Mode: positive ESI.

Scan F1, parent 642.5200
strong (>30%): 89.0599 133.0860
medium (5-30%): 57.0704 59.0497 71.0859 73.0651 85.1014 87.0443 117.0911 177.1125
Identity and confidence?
Ion C33H72NO10+, likely [M+NH4]+ of C33H68O10; structure open. Class: Organooxygen compounds. Retention time: 5.3 min.
Fragment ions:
  177.1125 C8H17O4+
  133.0860 C6H13O3+
  117.0911 C6H13O2+
  89.0599 C4H9O2+
  87.0443 C4H7O2+
  85.1014 C6H13+
  73.0651 C4H9O+
  71.0859 C5H11+
  59.0497 C3H7O+
  57.0704 C4H9+
Possible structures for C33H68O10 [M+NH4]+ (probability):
  CCCCCCCCCCCCCCCOCCOCCOCCOCCOCCOCCOCCOCCOCCO (0.30)
  none of these (0.70)

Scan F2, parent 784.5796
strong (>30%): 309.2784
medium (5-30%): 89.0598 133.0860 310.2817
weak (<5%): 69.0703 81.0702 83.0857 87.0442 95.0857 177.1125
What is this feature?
Ion C40H82NO13+, likely [M+NH4]+ of C40H78O13; structure open. Retention time: 5.3 min.
Fragment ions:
  309.2784 C20H37O2+
  133.0860 C6H13O3+
  89.0598 C4H9O2+
  69.0703 C5H9+
Possible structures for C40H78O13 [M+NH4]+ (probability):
  CCCCCCCCC=CCCCCCCCC(=O)OCCOCCOCCOCCOCCOCCOCCOCCOCCOCCOCCO (in silico) (0.20)
  none of these (0.80)

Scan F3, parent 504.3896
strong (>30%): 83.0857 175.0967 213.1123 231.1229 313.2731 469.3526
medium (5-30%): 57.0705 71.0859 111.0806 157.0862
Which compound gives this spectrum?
Ion C27H54NO7+, likely [M+NH4]+ of C27H50O7; structure open. Retention time: 5.2 min.
Fragment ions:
  469.3526 C27H49O6+
  313.2731 C19H37O3+
  231.1229 C11H19O5+
  213.1123 C11H17O4+
  175.0967 C8H15O4+
  157.0862 C8H13O3+
  111.0806 C7H11O+
  83.0857 C6H11+
  71.0859 C5H11+
  57.0705 C4H9+

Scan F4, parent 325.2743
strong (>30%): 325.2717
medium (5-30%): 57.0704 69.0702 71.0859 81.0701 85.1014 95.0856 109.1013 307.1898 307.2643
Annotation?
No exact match. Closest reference: FA 16:1 ([M+H-H2O]+ 237.2213), shifted by +88.0524 (+C4H8O2). Ion formula C20H37O3+. The scaffold is a hypothesis. Retention time: 5.2 min.
Fragment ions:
  325.2717 C20H37O3+ precursor
  307.2643 C20H35O2+
  109.1013 C8H13+
  95.0856 C7H11+
  85.1014 C6H13+
  81.0701 C6H9+
  71.0859 C5H11+
  69.0702 C5H9+
  57.0704 C4H9+

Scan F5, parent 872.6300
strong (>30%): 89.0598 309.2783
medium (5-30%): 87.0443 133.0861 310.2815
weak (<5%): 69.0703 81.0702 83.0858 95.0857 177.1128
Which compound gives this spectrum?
Ion C44H90NO15+, likely [M+NH4]+ of C44H86O15; structure open. Retention time: 5.2 min.
Fragment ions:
  309.2783 C20H37O2+
  177.1128 C8H17O4+
  133.0861 C6H13O3+
  89.0598 C4H9O2+
  87.0443 C4H7O2+
  83.0858 C6H11+
  81.0702 C6H9+
  69.0703 C5H9+
Possible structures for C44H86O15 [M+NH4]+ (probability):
  CCCCCCCCC=CCCCCCCCC(=O)OCCOCCOCCOCCOCCOCCOCCOCCOCCOCCOCCOCCOCCO (in silico) (0.20)
  none of these (0.80)

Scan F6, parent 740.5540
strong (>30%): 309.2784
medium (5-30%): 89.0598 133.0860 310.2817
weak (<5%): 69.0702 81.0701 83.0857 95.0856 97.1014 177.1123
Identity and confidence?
Ion C38H78NO12+, likely [M+NH4]+ of C38H74O12; structure open. Class: Fatty Acyls. Retention time: 5.3 min.
Fragment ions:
  309.2784 C20H37O2+
  133.0860 C6H13O3+
  89.0598 C4H9O2+
Possible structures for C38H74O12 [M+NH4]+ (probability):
  CCCCCCCCC=CCCCCCCCC(=O)OCCOCCOCCOCCOCCOCCOCCOCCOCCOCCO (in silico) (0.22)
  none of these (0.78)

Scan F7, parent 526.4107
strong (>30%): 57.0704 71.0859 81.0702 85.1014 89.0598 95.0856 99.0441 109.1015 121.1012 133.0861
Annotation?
Ion C30H56NO6+, likely [M+NH4]+ of C30H52O6; structure open. Retention time: 5.3 min.
Fragment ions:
  121.1012 C9H13+
  109.1015 C8H13+
  99.0441 C5H7O2+
  95.0856 C7H11+
  85.1014 C6H13+
  81.0702 C6H9+
  71.0859 C5H11+
  57.0704 C4H9+

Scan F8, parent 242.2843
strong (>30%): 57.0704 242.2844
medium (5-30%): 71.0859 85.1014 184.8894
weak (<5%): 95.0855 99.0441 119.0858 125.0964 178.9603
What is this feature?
Ion formula C16H36N+; adduct and structure open. Retention time: 5.2 min.
Fragment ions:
  242.2844 C16H36N+ precursor
  85.1014 C6H13+
  71.0859 C5H11+
  57.0704 C4H9+

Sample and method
Organism: Homo sapiens
Mass spectrometer: Q Exactive
Sample: extract: ethanol-water (9:1); time: day 7; method: C18 reverse phase, positive ESI, Q Exactive; material: arm skin swab
Accession: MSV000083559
